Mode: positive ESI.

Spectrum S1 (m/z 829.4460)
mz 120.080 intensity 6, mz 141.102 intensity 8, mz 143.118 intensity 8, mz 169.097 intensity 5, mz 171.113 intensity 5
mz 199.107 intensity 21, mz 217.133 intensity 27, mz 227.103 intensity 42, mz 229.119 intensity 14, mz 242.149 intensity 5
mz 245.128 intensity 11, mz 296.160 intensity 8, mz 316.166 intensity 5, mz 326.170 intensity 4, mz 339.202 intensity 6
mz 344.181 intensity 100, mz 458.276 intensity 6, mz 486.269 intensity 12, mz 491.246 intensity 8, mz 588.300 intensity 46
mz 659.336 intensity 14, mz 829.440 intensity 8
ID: Likely formula C40H60N8O11 ([M+H]+, ion C40H61N8O11+). Eluted at 295 s.
Fragment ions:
  120.080 C8H10N+
  141.102 C7H13N2O+
  143.118 C7H15N2O+
  169.097 C8H13N2O2+
  171.113 C8H15N2O2+
  199.107 C9H15N2O3+
  217.133 C13H17N2O+
  227.103 C10H15N2O4+
  242.149 C11H20N3O3+
  245.128 C14H17N2O2+
  296.160 C14H22N3O4+
  316.166 C17H22N3O3+
  326.170 C15H24N3O5+
  344.181 C15H26N3O6+
  491.246 C19H35N6O9+
  659.336 C27H47N8O11+
  829.440 C40H61N8O11+ precursor

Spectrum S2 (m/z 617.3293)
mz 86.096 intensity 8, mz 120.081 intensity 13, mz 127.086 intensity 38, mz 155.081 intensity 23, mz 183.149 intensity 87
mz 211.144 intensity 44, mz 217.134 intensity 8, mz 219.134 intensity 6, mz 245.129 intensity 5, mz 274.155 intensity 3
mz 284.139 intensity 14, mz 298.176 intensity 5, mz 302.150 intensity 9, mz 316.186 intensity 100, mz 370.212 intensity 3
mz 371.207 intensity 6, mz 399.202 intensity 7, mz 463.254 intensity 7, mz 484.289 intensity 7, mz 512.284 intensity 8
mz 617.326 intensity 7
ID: Likely formula C30H44N6O8 ([M+H]+, ion C30H45N6O8+). Eluted at 267 s.
Fragment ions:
  86.096 C5H12N+
  120.081 C8H10N+
  127.086 C6H11N2O+
  155.081 C7H11N2O2+
  183.149 C10H19N2O+
  211.144 C11H19N2O2+
  217.134 C13H17N2O+
  219.134 C9H19N2O4+
  245.129 C14H17N2O2+
  284.139 C16H18N3O2+
  298.176 C14H24N3O4+
  302.150 C16H20N3O3+
  316.186 C14H26N3O5+
  463.254 C23H35N4O6+
  484.289 C25H42NO8+
  617.326 C30H45N6O8+ precursor
Possible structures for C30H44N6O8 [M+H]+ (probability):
  CC(C)CC(NC(=O)C1CCCN1C(=O)C(Cc1ccccc1)NC(=O)C1CCCN1C(=O)CN)C(=O)NC(CO)C(=O)O (in silico): 0.08
  CCC(C)C(NC(=O)C1CCCN1C(=O)C(Cc1ccccc1)NC(=O)C1CCCN1C(=O)CN)C(=O)NC(CO)C(=O)O (in silico): 0.08
  not listed: 0.84

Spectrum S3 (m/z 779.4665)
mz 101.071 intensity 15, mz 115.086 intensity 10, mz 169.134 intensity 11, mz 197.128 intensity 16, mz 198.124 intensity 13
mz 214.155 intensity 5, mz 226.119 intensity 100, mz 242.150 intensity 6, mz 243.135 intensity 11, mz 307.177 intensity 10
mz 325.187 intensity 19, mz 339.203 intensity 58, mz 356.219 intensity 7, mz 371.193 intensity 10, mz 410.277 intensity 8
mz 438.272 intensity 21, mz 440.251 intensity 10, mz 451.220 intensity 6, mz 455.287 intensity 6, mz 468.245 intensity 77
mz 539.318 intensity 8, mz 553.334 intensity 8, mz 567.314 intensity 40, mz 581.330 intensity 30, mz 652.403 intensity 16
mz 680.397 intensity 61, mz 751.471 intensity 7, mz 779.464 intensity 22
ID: Likely formula C37H62N8O10 ([M+H]+, ion C37H63N8O10+). Eluted at 277 s.
Fragment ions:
  101.071 C4H9N2O+
  115.086 C5H11N2O+
  169.134 C9H17N2O+
  197.128 C10H17N2O2+
  198.124 C9H16N3O2+
  214.155 C10H20N3O2+
  226.119 C10H16N3O3+
  242.150 C11H20N3O3+
  243.135 C12H15N6+
  307.177 C15H23N4O3+
  410.277 C20H36N5O4+
  438.272 C21H36N5O5+
  451.220 C21H31N4O7+
  468.245 C21H34N5O7+
  539.318 C25H43N6O7+
  553.334 C26H45N6O7+
  680.397 C32H54N7O9+ loss of C5H9NO
  751.471 C36H63N8O9+ loss of CO
  779.464 C37H63N8O10+ precursor

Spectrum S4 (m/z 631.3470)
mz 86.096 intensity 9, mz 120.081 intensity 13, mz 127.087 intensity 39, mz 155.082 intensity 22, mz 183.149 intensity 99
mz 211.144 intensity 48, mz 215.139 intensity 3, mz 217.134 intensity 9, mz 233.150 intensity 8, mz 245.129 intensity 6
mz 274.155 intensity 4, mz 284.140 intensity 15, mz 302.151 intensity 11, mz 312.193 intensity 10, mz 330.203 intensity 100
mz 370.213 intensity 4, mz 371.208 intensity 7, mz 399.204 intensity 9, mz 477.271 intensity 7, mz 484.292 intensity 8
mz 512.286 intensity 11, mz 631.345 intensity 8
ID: Likely formula C31H46N6O8 ([M+H]+, ion C31H47N6O8+). Eluted at 271 s.
Fragment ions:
  86.096 C5H12N+
  120.081 C8H10N+
  127.087 C6H11N2O+
  155.082 C7H11N2O2+
  183.149 C10H19N2O+
  211.144 C11H19N2O2+
  217.134 C13H17N2O+
  245.129 C14H17N2O2+
  274.155 C15H20N3O2+
  284.140 C16H18N3O2+
  302.151 C16H20N3O3+
  312.193 C15H26N3O4+
  330.203 C15H28N3O5+
  371.208 C20H27N4O3+
  477.271 C24H37N4O6+
  512.286 C27H38N5O5+
  631.345 C31H47N6O8+ precursor

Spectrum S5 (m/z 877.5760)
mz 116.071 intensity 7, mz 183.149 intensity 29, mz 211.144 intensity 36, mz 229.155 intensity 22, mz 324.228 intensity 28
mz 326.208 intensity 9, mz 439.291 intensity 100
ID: Ion formula C44H77N8O10+; adduct and structure open. Eluted at 270 s.
Fragment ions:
  116.071 C5H10NO2+
  183.149 C10H19N2O+
  211.144 C11H19N2O2+
  229.155 C11H21N2O3+
  324.228 C17H30N3O3+

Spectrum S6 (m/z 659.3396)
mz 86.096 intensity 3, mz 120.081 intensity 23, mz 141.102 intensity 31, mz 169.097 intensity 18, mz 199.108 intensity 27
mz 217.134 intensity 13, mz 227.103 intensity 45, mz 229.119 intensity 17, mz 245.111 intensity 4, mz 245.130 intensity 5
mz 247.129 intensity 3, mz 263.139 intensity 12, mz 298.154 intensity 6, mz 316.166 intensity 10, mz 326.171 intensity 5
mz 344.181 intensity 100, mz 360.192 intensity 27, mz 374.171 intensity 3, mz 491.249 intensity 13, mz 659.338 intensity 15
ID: Likely formula C32H46N6O9 ([M+H]+, ion C32H47N6O9+). Class: Carboxylic acids and derivatives. Eluted at 290 s.
Fragment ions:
  120.081 C8H10N+
  141.102 C7H13N2O+
  169.097 C8H13N2O2+
  199.108 C9H15N2O3+
  217.134 C13H17N2O+
  227.103 C10H15N2O4+
  263.139 C14H19N2O3+
  298.154 C17H20N3O2+
  316.166 C17H22N3O3+
  326.171 C15H24N3O5+
  344.181 C15H26N3O6+
  360.192 C19H26N3O4+
  491.249 C24H35N4O7+
  659.338 C32H47N6O9+ precursor
Possible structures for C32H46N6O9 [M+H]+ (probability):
  CC(N)C(=O)N1CCCC1C(=O)NC(Cc1ccccc1)C(=O)N1CCCC1C(=O)NC(CCC(=O)O)C(=O)NC(C(=O)O)C(C)C (in silico): 0.23
  not listed: 0.77

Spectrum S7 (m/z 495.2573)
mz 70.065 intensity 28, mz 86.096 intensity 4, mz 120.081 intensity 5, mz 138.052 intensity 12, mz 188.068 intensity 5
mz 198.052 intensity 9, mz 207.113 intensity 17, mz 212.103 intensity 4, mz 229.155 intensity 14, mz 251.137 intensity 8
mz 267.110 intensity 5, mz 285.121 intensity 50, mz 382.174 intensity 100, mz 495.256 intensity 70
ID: Likely formula C25H36N4O5 ([M+Na]+, ion C25H36N4NaO5+). Eluted at 290 s.
Fragment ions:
  70.065 C4H8N+
  86.096 C5H12N+
  120.081 C8H10N+
  138.052 C5H9NNaO2+
  188.068 C9H11NNaO2+
  198.052 C10H9NNaO2+
  207.113 C11H15N2O2+
  229.155 C11H21N2O3+
  251.137 C11H20N2NaO3+
  267.110 C14H16N2NaO2+
  285.121 C14H18N2NaO3+
  382.174 C19H25N3NaO4+
  495.256 C25H36N4NaO5+ precursor
Possible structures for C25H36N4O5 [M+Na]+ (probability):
  CCC(C)C(NC(=O)C1CCCN1C(=O)C(Cc1ccccc1)NC(=O)C1CCCN1)C(=O)O (in silico): 0.17
  CC(C)CC(NC(=O)C1CCCN1C(=O)C(Cc1ccccc1)NC(=O)C1CCCN1)C(=O)O (in silico): 0.05
  not listed: 0.78

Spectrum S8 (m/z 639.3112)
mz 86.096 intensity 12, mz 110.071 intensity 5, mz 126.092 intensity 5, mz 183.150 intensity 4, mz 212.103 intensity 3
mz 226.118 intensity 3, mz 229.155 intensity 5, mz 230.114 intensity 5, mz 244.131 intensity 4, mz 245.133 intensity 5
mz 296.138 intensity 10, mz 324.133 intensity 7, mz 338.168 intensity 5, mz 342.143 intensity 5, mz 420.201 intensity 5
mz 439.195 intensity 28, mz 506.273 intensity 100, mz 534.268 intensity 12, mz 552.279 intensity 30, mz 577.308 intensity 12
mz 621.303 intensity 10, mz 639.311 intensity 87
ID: Likely formula C30H44N6O8 ([M+Na]+, ion C30H44N6NaO8+). Eluted at 267 s.
Fragment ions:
  86.096 C5H12N+
  110.071 C5H8N3+
  126.092 C7H12NO+
  229.155 C11H21N2O3+
  230.114 C9H16N3O4+
  244.131 C13H19NNaO2+
  342.143 C16H21N3NaO4+
  534.268 C27H37N5NaO5+
  552.279 C27H39N5NaO6+ loss of C3H5NO2
  621.303 C30H42N6NaO7+ loss of H2O
  639.311 C30H44N6NaO8+ precursor

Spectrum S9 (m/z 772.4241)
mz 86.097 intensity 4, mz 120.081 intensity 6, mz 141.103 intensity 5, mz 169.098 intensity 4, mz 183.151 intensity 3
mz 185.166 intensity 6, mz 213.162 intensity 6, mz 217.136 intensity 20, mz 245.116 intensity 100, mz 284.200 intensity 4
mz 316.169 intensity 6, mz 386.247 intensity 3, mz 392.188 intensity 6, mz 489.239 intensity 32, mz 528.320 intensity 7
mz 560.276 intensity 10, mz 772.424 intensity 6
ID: Likely formula C38H57N7O10 ([M+H]+, ion C38H58N7O10+). Eluted at 282 s.
Fragment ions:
  86.097 C5H12N+
  120.081 C8H10N+
  316.169 C22H22NO+
  489.239 C29H33N2O5+
  772.424 C38H58N7O10+ precursor

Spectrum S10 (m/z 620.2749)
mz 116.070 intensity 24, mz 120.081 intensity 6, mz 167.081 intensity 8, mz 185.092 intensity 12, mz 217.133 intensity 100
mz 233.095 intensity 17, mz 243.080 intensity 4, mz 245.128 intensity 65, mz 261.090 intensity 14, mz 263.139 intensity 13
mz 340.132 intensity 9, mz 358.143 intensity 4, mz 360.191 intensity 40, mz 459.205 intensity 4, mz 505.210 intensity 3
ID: Likely formula C29H41N5O8S ([M+H]+, ion C29H42N5O8S+). Eluted at 283 s.
Fragment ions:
  116.070 C5H10NO2+
  120.081 C8H10N+
  167.081 C8H11N2O2+
  185.092 C8H13N2O3+
  217.133 C13H17N2O+
  245.128 C14H17N2O2+
  263.139 C14H19N2O3+
Possible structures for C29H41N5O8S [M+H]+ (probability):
  CSCCC(NC(=O)C(N)CCC(=O)O)C(=O)N1CCCC1C(=O)NC(Cc1ccccc1)C(=O)N1CCCC1C(=O)O (in silico): 0.23
  not listed: 0.77

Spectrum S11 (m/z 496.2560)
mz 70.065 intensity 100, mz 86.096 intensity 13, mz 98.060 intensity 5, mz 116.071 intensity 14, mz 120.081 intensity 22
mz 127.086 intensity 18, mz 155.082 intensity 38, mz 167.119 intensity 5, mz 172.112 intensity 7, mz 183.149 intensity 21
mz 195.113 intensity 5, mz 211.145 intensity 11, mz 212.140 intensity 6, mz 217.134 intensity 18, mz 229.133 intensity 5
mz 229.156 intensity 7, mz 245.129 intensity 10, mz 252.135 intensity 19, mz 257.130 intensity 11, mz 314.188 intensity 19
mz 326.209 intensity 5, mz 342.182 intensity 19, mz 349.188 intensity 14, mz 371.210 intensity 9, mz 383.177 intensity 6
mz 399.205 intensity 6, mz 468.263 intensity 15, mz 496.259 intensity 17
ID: Likely formula C26H33N5O5 ([M+H]+, ion C26H34N5O5+). Eluted at 287 s.
Fragment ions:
  70.065 C4H8N+
  86.096 C5H12N+
  98.060 C5H8NO+
  116.071 C5H10NO2+
  120.081 C8H10N+
  127.086 C6H11N2O+
  155.082 C7H11N2O2+
  172.112 C12H14N+
  183.149 C10H19N2O+
  195.113 C10H15N2O2+
  211.145 C11H19N2O2+
  212.140 C10H18N3O2+
  217.134 C13H17N2O+
  229.133 C14H17N2O+
  229.156 C11H21N2O3+
  245.129 C14H17N2O2+
  257.130 C15H17N2O2+
  314.188 C20H26O3+•
  342.182 C19H24N3O3+
  349.188 C17H25N4O4+
  496.259 C26H34N5O5+ precursor

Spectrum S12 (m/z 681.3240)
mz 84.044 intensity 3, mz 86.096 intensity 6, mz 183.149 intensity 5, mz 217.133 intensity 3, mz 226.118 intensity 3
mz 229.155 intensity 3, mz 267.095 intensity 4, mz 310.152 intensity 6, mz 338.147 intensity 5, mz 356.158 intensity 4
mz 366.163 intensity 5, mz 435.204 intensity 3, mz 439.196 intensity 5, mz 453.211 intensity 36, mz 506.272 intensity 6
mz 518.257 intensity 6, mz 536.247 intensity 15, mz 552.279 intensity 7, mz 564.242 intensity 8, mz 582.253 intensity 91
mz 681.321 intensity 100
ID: Likely formula C32H46N6O9 ([M+Na]+, ion C32H46N6NaO9+). Eluted at 273 s.
Fragment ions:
  86.096 C5H12N+
  183.149 C10H19N2O+
  267.095 C10H16N2NaO5+
  310.152 C16H21N3NaO2+
  518.257 C23H37N5NaO7+
  536.247 C26H35N5NaO6+
  552.279 C27H39N5NaO6+
  564.242 C27H35N5NaO7+
  681.321 C32H46N6NaO9+ precursor

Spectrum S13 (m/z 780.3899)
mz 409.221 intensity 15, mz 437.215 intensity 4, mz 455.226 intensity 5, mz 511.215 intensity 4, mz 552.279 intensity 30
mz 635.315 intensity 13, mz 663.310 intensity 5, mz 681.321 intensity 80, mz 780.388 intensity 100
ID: Likely formula C37H55N7O10 ([M+Na]+, ion C37H55N7NaO10+). Eluted at 291 s.
Fragment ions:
  635.315 C31H44N6NaO7+
  663.310 C32H44N6NaO8+
  681.321 C32H46N6NaO9+ loss of C5H9NO
  780.388 C37H55N7NaO10+ precursor
Possible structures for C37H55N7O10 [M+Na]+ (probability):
  CC(NC(=O)C(N)C(C)C)C(=O)N1CCCC1C(=O)NC(Cc1ccccc1)C(=O)N1CCCC1C(=O)NC(CCC(=O)O)C(=O)NC(C(=O)O)C(C)C (in silico): 0.21
  not listed: 0.79

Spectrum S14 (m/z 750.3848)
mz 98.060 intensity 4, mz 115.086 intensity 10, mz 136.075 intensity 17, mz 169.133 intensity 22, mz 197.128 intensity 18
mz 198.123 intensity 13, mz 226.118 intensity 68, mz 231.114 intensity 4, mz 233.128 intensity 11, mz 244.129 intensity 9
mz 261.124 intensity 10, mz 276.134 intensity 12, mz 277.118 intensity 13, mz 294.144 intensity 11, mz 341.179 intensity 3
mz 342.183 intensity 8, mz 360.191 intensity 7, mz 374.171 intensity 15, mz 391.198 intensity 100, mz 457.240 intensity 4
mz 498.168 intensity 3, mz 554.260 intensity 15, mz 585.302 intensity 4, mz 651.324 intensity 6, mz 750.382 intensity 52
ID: Likely formula C38H51N7O9 ([M+H]+, ion C38H52N7O9+). Eluted at 273 s.
Fragment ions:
  98.060 C5H8NO+
  115.086 C5H11N2O+
  136.075 C8H10NO+
  169.133 C9H17N2O+
  197.128 C10H17N2O2+
  198.123 C9H16N3O2+
  226.118 C10H16N3O3+
  231.114 C13H15N2O2+
  233.128 C13H17N2O2+
  244.129 C10H18N3O4+
  261.124 C14H17N2O3+
  276.134 C14H18N3O3+
  294.144 C14H20N3O4+
  391.198 C19H27N4O5+
  554.260 C28H36N5O7+
  585.302 C29H41N6O7+
  750.382 C38H52N7O9+ precursor

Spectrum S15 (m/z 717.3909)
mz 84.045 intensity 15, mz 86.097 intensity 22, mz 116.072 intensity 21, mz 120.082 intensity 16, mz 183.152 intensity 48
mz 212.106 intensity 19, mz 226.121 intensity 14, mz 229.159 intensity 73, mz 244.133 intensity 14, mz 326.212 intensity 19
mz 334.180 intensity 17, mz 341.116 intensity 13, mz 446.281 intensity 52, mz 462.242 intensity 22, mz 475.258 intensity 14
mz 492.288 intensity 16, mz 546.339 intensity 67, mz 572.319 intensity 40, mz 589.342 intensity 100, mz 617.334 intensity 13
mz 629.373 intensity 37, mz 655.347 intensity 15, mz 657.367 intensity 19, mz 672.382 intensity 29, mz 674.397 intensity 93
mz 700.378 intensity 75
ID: Likely formula C32H54N8O9 ([M+Na]+, ion C32H54N8NaO9+). Another ion of the same compound would help confirm this. Eluted at 297 s.
Fragment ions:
  84.045 C4H6NO+
  86.097 C5H12N+
  212.106 C12H12N4+•
  226.121 C13H17NNaO+
  229.159 C16H21O+
  244.133 C15H18NO2+
  326.212 C21H28NO2+
  589.342 C26H46N8NaO6+
  629.373 C29H50N8NaO6+ loss of C3H4O3
  657.367 C30H50N8NaO7+ loss of C2H4O2

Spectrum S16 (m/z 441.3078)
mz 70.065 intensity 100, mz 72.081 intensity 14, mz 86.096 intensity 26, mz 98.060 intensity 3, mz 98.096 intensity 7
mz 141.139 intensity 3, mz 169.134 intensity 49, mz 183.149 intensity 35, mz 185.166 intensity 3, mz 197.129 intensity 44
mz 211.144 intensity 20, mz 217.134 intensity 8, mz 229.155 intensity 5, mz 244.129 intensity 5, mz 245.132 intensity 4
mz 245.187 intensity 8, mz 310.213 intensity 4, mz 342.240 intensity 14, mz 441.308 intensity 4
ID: Likely formula C22H40N4O5 ([M+H]+, ion C22H41N4O5+). Eluted at 282 s.
Fragment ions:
  70.065 C4H8N+
  72.081 C4H10N+
  86.096 C5H12N+
  98.096 C6H12N+
  169.134 C9H17N2O+
  183.149 C10H19N2O+
  197.129 C10H17N2O2+
  211.144 C11H19N2O2+
  217.134 C13H17N2O+
  229.155 C11H21N2O3+
  244.129 C10H18N3O4+
  245.187 C12H25N2O3+
  342.240 C17H32N3O4+ loss of C5H9NO
  441.308 C22H41N4O5+ precursor

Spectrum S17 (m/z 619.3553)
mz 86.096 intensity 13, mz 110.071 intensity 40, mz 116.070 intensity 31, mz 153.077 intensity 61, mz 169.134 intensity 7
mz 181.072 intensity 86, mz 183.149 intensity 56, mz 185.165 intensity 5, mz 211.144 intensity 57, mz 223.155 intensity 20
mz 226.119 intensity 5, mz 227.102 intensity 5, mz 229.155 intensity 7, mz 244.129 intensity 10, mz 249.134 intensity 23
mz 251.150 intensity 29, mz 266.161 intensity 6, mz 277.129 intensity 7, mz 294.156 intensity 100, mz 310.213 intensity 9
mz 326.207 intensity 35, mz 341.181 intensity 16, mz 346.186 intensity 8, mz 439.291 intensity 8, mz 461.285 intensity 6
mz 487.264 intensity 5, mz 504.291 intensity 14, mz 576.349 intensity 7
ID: Likely formula C29H46N8O7 ([M+H]+, ion C29H47N8O7+). Class: Polypeptides. Eluted at 289 s.
Fragment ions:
  86.096 C5H12N+
  110.071 C5H8N3+
  116.070 C5H10NO2+
  153.077 C6H9N4O+
  169.134 C9H17N2O+
  181.072 C7H9N4O2+
  183.149 C10H19N2O+
  185.165 C10H21N2O+
  211.144 C11H19N2O2+
  223.155 C11H19N4O+
  226.119 C10H16N3O3+
  227.102 C10H15N2O4+
  229.155 C11H21N2O3+
  244.129 C10H18N3O4+
  249.134 C12H17N4O2+
  251.150 C12H19N4O2+
  266.161 C12H20N5O2+
  294.156 C13H20N5O3+
  310.213 C16H28N3O3+
  326.207 C16H28N3O4+
  341.181 C15H25N4O5+
  487.264 C19H35N8O7+
  504.291 C24H38N7O5+
  576.349 C28H46N7O6+ loss of HNCO

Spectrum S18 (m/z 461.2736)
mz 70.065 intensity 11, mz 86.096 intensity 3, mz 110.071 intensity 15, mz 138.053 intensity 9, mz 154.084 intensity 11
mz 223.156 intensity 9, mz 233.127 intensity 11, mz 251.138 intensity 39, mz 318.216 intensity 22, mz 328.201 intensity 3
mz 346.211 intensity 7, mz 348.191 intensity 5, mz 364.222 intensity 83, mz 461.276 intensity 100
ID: Likely formula C22H38N4O5 ([M+Na]+, ion C22H38N4NaO5+). Class: Polypeptides. Eluted at 269 s.
Fragment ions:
  70.065 C4H8N+
  86.096 C5H12N+
  110.071 C5H8N3+
  138.053 C5H9NNaO2+
  154.084 C6H13NNaO2+
  223.156 C11H19N4O+
  233.127 C11H18N2NaO2+
  251.138 C13H19N2O3+
  348.191 C18H26N3O4+
  461.276 C22H38N4NaO5+ precursor
Possible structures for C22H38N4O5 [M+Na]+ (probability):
  CC(C)CC(N)C(=O)N1CCCC1C(=O)NC(CC(C)C)C(=O)N1CCCC1C(=O)O (in silico): 0.07
  CCC(C)C(NC(=O)C1CCCN1C(=O)C(N)CC(C)C)C(=O)N1CCCC1C(=O)O (in silico): 0.05
  CCC(C)C(N)C(=O)N1CCCC1C(=O)NC(CC(C)C)C(=O)N1CCCC1C(=O)O (in silico): 0.03
  not listed: 0.85

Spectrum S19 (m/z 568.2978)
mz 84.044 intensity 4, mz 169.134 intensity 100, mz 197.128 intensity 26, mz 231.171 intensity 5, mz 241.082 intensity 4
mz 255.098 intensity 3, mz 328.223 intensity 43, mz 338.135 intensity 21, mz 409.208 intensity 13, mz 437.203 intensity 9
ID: Likely formula C26H41N5O9 ([M+H]+, ion C26H42N5O9+). Class: Polypeptides. Eluted at 269 s.
Fragment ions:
  169.134 C9H17N2O+
  197.128 C10H17N2O2+
  231.171 C11H23N2O3+
  241.082 C10H13N2O5+
  328.223 C16H30N3O4+
  338.135 C15H20N3O6+
  409.208 C19H29N4O6+
  437.203 C20H29N4O7+
Possible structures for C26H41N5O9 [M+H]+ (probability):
  CC(C)CC(NC(=O)C(NC(=O)C1CCCN1C(=O)C(CCC(=O)O)NC(=O)C1CCC(=O)N1)C(C)C)C(=O)O (in silico): 0.08
  CCC(C)C(NC(=O)C(NC(=O)C1CCCN1C(=O)C(CCC(=O)O)NC(=O)C1CCC(=O)N1)C(C)C)C(=O)O (in silico): 0.03
  not listed: 0.89

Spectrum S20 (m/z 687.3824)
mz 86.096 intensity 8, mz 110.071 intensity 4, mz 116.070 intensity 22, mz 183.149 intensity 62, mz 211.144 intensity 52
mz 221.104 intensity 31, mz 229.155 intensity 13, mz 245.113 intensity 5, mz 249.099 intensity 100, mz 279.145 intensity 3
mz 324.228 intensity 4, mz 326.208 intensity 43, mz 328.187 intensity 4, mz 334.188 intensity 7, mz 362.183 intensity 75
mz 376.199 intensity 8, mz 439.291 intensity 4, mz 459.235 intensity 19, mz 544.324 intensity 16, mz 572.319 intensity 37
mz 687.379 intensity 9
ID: Likely formula C33H50N8O8 ([M+H]+, ion C33H51N8O8+). Eluted at 293 s.
Fragment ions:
  86.096 C5H12N+
  116.070 C5H10NO2+
  183.149 C10H19N2O+
  211.144 C11H19N2O2+
  221.104 C10H13N4O2+
  229.155 C11H21N2O3+
  245.113 C10H17N2O5+
  249.099 C11H13N4O3+
  324.228 C17H30N3O3+
  334.188 C16H24N5O3+
  362.183 C17H24N5O4+
  376.199 C18H26N5O4+
  459.235 C22H31N6O5+
  687.379 C33H51N8O8+ precursor
Possible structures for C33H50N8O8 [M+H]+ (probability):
  CC(C)CC(NC(=O)C1CCCN1C(=O)C(CC(C)C)NC(=O)C(Cc1cnc[nH]1)NC(=O)C1CCC(=O)N1)C(=O)N1CCCC1C(=O)O (in silico): 0.07
  CCC(C)C(NC(=O)C1CCCN1C(=O)C(CC(C)C)NC(=O)C(Cc1cnc[nH]1)NC(=O)C1CCC(=O)N1)C(=O)N1CCCC1C(=O)O (in silico): 0.05
  not listed: 0.88

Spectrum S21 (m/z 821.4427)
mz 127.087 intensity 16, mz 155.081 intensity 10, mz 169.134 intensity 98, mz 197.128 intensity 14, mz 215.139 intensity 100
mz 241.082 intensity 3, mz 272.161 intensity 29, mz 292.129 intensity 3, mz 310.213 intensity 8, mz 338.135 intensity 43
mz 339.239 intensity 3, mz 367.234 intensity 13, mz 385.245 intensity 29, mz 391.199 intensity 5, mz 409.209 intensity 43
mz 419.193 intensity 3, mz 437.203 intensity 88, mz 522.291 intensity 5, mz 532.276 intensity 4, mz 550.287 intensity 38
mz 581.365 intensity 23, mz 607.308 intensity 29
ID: Likely formula C38H60N8O12 ([M+H]+, ion C38H61N8O12+). Eluted at 298 s.
Fragment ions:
  127.087 C6H11N2O+
  155.081 C7H11N2O2+
  169.134 C9H17N2O+
  197.128 C10H17N2O2+
  215.139 C10H19N2O3+
  310.213 C16H28N3O3+
Possible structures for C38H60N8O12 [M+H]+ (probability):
  CC(C)CC(NC(=O)C(NC(=O)C1CCCN1C(=O)C(CCC(=O)O)NC(=O)C1CCC(=O)N1)C(C)C)C(=O)NCC(=O)N1CCCC1C(=O)NC(C(=O)O)C(C)C (in silico): 0.20
  not listed: 0.80

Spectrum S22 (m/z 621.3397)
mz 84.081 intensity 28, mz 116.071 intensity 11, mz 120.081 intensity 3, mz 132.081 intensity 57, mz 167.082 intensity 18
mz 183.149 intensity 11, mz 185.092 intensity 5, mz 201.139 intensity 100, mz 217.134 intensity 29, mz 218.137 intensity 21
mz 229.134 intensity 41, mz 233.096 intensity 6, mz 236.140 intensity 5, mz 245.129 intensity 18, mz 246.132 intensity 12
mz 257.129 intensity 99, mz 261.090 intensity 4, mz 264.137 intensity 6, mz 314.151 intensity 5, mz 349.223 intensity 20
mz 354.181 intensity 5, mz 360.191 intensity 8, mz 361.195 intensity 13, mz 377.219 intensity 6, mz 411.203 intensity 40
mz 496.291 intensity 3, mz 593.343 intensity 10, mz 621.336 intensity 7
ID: Likely formula C33H44N6O6 ([M+H]+, ion C33H45N6O6+). Eluted at 281 s.
Fragment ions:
  84.081 C5H10N+
  116.071 C5H10NO2+
  132.081 C9H10N+
  167.082 C8H11N2O2+
  183.149 C10H19N2O+
  185.092 C8H13N2O3+
  201.139 C13H17N2+
  217.134 C13H17N2O+
  229.134 C14H17N2O+
  233.096 C17H13O+
  236.140 C12H18N3O2+
  245.129 C14H17N2O2+
  257.129 C15H17N2O2+
  261.090 C18H13O2+
  264.137 C18H18NO+
  314.151 C17H20N3O3+
  349.223 C18H29N4O3+
  354.181 C20H24N3O3+
  360.191 C19H26N3O4+
  361.195 C14H27N5O6+•
  377.219 C19H29N4O4+
  411.203 C22H27N4O4+
  593.343 C32H45N6O5+ loss of CO
  621.336 C33H45N6O6+ precursor

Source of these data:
Organism: Escherichia coli
Instrument: Orbitrap ID-X
Sample metadata: extract: methanol pellet extraction; method: Orbitrap ID-X LC-MS/MS; medium: LB
Study: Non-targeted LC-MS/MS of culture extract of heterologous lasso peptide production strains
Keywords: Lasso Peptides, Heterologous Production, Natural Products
